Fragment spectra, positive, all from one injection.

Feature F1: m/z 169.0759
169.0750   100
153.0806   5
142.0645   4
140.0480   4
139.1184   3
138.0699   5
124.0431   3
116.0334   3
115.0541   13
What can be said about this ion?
Ion C11H9N2+, likely [M+H]+ of C11H8N2; structure open. Estimated probability 0.93. Retention time: 2.8 min.
Candidates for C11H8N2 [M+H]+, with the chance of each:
- Carboline, c1ccc2c(c1)[nH]c1ncccc12, p=0.26
- Norharman, c1ccc2c(c1)[nH]c1cnccc12, p=0.19
- none of these, p=0.55

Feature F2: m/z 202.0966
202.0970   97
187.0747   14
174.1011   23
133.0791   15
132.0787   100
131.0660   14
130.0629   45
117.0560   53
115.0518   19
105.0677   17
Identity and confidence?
The ion is C11H12N3O+. Estimated probability 1.00. Retention time: 3.7 min.

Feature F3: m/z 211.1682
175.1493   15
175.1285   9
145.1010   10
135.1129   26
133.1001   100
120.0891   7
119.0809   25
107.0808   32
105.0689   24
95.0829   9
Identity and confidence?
The ion is C13H23O2+. Estimated probability 0.95. Retention time: 3.6 min.

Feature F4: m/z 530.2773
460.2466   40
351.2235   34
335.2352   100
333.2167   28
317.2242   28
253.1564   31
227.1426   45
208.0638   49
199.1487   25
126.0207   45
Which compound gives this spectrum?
Level 3: related to the [M+H]+ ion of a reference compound, CC(CCC(=O)NCCS(=O)(=O)O)C1CCC2C3C(O)CC4CC(=O)CCC4(C)C3CC(O)C12C, with +O (+15.9949 Da). Likely C26H43NO8S, observed as [M+H]+. Treat the relationship as a lead only. Retention time: 3.7 min.

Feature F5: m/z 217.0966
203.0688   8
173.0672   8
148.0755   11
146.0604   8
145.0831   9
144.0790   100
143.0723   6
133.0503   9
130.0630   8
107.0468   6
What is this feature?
Ion C12H13N2O2+, likely [M+H]+ of C12H12N2O2; structure open. Estimated probability 0.91. Retention time: 2.6 min.

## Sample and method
Source given for the study: animalia
MS platform: maXis
Preparation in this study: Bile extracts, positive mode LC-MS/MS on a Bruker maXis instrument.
Method: positive mode LC-MS/MS, maXis
Material: bile
Project: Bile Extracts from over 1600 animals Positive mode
Keywords: Bile Acids, Animals, Bile Salts
